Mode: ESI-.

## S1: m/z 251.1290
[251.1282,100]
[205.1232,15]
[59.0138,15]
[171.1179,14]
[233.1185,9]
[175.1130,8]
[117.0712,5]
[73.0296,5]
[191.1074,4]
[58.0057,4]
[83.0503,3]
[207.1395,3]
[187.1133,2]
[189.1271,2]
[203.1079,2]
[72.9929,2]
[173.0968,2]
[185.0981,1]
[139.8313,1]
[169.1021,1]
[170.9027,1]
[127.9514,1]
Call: Composition C14H19O4-; not identified further. (p = 1.00). CE 27.5.
Annotated peaks: 251.1282 C14H19O4- precursor; 233.1185 C14H17O3- (loss of H2O); 207.1395 C13H19O2- (loss of CO2); 205.1232 C13H17O2- (loss of CH2O2); 203.1079 C13H15O2- (loss of CH4O2); 191.1074 C12H15O2- (loss of C2H4O2); 187.1133 C13H15O- (loss of CH2O2 + H2O); 185.0981 C13H13O- (loss of CH6O3); 175.1130 C12H15O- (loss of C2H4O3); 173.0968 C12H13O- (loss of C2H6O3); 171.1179 C13H15- (loss of CH4O4); 169.1021 C13H13- (loss of CH6O4); 117.0712 C9H9-; 83.0503 C5H7O-; 73.0296 C3H5O2-; 72.9929 C2HO3-; 59.0138 C2H3O2-

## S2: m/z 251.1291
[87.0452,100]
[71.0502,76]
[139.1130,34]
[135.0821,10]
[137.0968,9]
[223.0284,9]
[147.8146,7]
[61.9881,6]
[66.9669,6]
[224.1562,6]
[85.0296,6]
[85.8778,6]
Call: Composition C14H19O4-; not identified further. (p = 0.96). CE 27.5.
Annotated peaks: 139.1130 C9H15O-; 137.0968 C9H13O-; 135.0821 C9H11O-; 87.0452 C4H7O2-; 85.0296 C4H5O2-; 71.0502 C4H7O-

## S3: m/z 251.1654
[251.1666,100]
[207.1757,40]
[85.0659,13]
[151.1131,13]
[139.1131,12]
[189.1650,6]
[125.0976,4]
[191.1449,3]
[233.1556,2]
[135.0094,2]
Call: Composition C15H23O3-; not identified further. Likely class: Prenol lipids. (p = 1.00). CE 27.5.
Annotated peaks: 251.1666 C15H23O3- precursor; 233.1556 C15H21O2- (loss of H2O); 207.1757 C14H23O- (loss of CO2); 191.1449 C13H19O- (loss of C2H4O2); 189.1650 C14H21- (loss of CH2O3); 151.1131 C10H15O-; 139.1131 C9H15O-; 125.0976 C8H13O-; 85.0659 C5H9O-

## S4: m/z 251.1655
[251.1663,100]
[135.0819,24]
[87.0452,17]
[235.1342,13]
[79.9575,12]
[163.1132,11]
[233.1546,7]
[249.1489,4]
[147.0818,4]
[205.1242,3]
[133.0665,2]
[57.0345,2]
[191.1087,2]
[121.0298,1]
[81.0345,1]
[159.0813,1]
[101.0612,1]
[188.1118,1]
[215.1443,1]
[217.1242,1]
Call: Composition C15H23O3-; not identified further. (p = 1.00). CE 27.5.
Annotated peaks: 251.1663 C15H23O3- precursor; 235.1342 C14H19O3- (loss of CH4); 233.1546 C15H21O2- (loss of H2O); 217.1242 C14H17O2- (loss of CH6O); 215.1443 C15H19O- (loss of 2 H2O); 205.1242 C13H17O2- (loss of C2H6O); 191.1087 C12H15O2- (loss of C3H8O); 163.1132 C11H15O- (loss of C4H8O2); 147.0818 C10H11O-; 135.0819 C9H11O-; 133.0665 C9H9O-; 121.0298 C7H5O2-; 101.0612 C5H9O2-; 87.0452 C4H7O2-; 81.0345 C5H5O-; 57.0345 C3H5O-

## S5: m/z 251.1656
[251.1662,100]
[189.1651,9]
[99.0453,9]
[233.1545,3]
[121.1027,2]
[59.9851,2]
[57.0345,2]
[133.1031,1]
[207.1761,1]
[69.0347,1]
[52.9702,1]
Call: Composition C15H23O3-; not identified further. (p = 1.00). CE 27.5.
Annotated peaks: 251.1662 C15H23O3- precursor; 233.1545 C15H21O2- (loss of H2O); 207.1761 C14H23O- (loss of CO2); 189.1651 C14H21- (loss of CH2O3); 133.1031 C10H13-; 121.1027 C9H13-; 99.0453 C5H7O2-; 69.0347 C4H5O-; 57.0345 C3H5O-

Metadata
Study organism: Persicaria chinensis
Mass spectrometer: Q Exactive
Dataset: Reference metabolome of Persicaria chinensis, several tissues, redundant spectra removed
